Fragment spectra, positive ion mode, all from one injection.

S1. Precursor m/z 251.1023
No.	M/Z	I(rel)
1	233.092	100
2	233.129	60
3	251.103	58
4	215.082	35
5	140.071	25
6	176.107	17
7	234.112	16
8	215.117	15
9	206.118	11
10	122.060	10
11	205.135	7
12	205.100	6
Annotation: Composition C12H15N2O4+; not identified further. Elutes at 2.8 min.
Peaks:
122.060: C7H8NO+
140.071: C7H10NO2+
176.107: C11H14NO+ (loss of CHNO3)
215.082: C12H11N2O2+ (loss of 2 H2O)
233.092: C12H13N2O3+ (loss of H2O)
251.103: precursor

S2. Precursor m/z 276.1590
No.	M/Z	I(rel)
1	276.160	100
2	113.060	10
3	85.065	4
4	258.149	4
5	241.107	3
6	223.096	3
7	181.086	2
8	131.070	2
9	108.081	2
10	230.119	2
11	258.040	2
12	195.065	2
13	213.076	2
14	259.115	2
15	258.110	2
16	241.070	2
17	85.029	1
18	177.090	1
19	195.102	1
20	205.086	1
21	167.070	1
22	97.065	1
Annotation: Composition C16H22NO3+; not identified further. Elutes at 2.7 min.
Peaks:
85.029: C4H5O2+
85.065: C5H9O+
97.065: C6H9O+
108.081: C7H10N+
113.060: C6H9O2+
131.070: C6H11O3+
167.070: C9H11O3+
177.090: C11H13O2+ (loss of C5H9NO)
181.086: C10H13O3+ (loss of C6H9N)
195.102: C11H15O3+ (loss of C5H7N)
205.086: C12H13O3+ (loss of C4H9N)
230.119: C14H16NO2+ (loss of C2H6O)
258.149: C16H20NO2+ (loss of H2O)
276.160: precursor

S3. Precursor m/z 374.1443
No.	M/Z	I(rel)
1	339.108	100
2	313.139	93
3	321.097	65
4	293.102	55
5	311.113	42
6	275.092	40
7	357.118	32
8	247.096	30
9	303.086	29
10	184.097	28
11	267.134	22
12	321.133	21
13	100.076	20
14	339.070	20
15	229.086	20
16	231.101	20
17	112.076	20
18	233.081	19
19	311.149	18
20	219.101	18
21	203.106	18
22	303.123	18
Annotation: Composition C16H24NO9+; not identified further. Elutes at 2.7 min.
Peaks:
184.097: C9H14NO3+
203.106: C13H15O2+
229.086: C14H13O3+
233.081: C13H13O4+
275.092: C15H15O5+ (loss of CH9NO4)
293.102: C15H17O6+ (loss of CH7NO3)
303.086: C16H15O6+ (loss of H9NO3)
311.113: C15H19O7+ (loss of CH5NO2)
321.097: C16H17O7+ (loss of 2 H2O + NH3)
339.108: C16H19O8+ (loss of H2O + NH3)

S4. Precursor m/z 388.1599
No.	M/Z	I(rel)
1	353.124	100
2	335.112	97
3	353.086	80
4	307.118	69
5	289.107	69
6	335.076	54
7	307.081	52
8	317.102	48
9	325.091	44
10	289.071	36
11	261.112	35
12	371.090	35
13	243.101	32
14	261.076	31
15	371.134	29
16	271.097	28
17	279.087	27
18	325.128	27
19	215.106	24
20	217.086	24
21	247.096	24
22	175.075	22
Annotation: Likely formula C17H22O9 ([M+NH4]+, ion C17H26NO9+). Elutes at 2.7 min.
Peaks:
175.075: C11H11O2+
215.106: C14H15O2+
261.076: C14H13O5+
271.097: C16H15O4+
279.087: C14H15O6+
289.071: C15H13O6+ (loss of C2H13NO3)
289.107: C16H17O5+ (loss of CH9NO4)
307.081: C15H15O7+ (loss of C2H11NO2)
307.118: C16H19O6+ (loss of CH7NO3)
317.102: C17H17O6+ (loss of H9NO3)
325.128: C16H21O7+ (loss of CH5NO2)
335.112: C17H19O7+ (loss of 2 H2O + NH3)
353.124: C17H21O8+ (loss of H2O + NH3)
371.134: C17H23O9+ (loss of NH3)

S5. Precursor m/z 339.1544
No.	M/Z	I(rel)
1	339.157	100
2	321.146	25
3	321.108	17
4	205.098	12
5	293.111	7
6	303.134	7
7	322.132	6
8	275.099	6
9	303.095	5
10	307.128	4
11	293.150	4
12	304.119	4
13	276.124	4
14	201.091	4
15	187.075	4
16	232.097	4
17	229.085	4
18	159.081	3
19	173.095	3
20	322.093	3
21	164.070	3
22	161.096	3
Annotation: Composition C16H23N2O6+; not identified further. Elutes at 2.6 min.
Peaks:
159.081: C11H11O+
161.096: C11H13O+
164.070: C9H10NO2+
187.075: C12H11O2+
201.091: C13H13O2+
205.098: C11H13N2O2+
232.097: C13H14NO3+
276.124: C15H18NO4+ (loss of CH5NO2)
293.150: C15H21N2O4+ (loss of CH2O2)
304.119: C16H18NO5+ (loss of H2O + NH3)
321.146: C16H21N2O5+ (loss of H2O)
339.157: precursor

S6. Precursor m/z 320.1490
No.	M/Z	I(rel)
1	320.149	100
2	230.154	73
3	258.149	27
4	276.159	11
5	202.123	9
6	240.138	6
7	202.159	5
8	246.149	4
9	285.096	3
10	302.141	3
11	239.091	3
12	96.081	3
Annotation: Likely formula C17H21NO5 ([M+H]+, ion C17H22NO5+). Elutes at 2.8 min.
Peaks:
96.081: C6H10N+
202.123: C13H16NO+
202.159: C14H20N+
230.154: C15H20NO+ (loss of C2H2O4)
239.091: C12H15O5+ (loss of C5H7N)
240.138: C16H18NO+ (loss of CH4O4)
246.149: C15H20NO2+ (loss of C2H2O3)
258.149: C16H20NO2+ (loss of CH2O3)
276.159: C16H22NO3+ (loss of CO2)
320.149: precursor

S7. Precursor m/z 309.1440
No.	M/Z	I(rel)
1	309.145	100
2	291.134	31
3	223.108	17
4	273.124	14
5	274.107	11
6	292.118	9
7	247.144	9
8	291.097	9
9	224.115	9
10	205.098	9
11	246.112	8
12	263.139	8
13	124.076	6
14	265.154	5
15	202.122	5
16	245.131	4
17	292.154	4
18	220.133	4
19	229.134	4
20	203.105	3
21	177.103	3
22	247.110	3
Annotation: Composition C15H21N2O5+; not identified further. Elutes at 2.7 min.
Peaks:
124.076: C7H10NO+
177.103: C10H13N2O+
202.122: C13H16NO+
205.098: C11H13N2O2+
220.133: C13H18NO2+ (loss of C2H3NO3)
223.108: C11H15N2O3+ (loss of C4H6O2)
224.115: C11H16N2O3+•
229.134: C14H17N2O+ (loss of CH4O4)
246.112: C14H16NO3+ (loss of CH5NO2)
247.144: C14H19N2O2+ (loss of CH2O3)
263.139: C14H19N2O3+ (loss of CH2O2)
273.124: C15H17N2O3+ (loss of 2 H2O)
291.134: C15H19N2O4+ (loss of H2O)
292.118: C15H18NO5+ (loss of NH3)
309.145: precursor

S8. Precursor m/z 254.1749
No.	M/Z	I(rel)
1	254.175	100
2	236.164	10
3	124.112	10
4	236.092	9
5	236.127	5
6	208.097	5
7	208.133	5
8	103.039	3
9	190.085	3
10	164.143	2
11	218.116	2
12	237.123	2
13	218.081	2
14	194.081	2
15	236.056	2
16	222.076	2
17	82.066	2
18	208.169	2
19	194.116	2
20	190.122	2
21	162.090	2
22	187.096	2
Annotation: Composition C14H24NO3+; not identified further. Elutes at 2.6 min.
Peaks:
82.066: C5H8N+
103.039: C4H7O3+
124.112: C8H14N+
164.143: C11H18N+ (loss of C3H6O3)
190.122: C12H16NO+ (loss of C2H8O2)
208.133: C12H18NO2+ (loss of C2H6O)
208.169: C13H22NO+ (loss of CH2O2)
236.164: C14H22NO2+ (loss of H2O)
254.175: precursor

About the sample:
Source given for the study: environmental samples
MS platform: Q Exactive
Preparation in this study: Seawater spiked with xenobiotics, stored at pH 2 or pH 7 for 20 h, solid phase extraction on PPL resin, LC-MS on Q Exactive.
Sample metadata: setting: coastal seawater pier; time: 20 h; storage ph: 2; treatment: xenobiotic mix spike; dose: 1 ng; material: seawater extracted on PPL resin
Title: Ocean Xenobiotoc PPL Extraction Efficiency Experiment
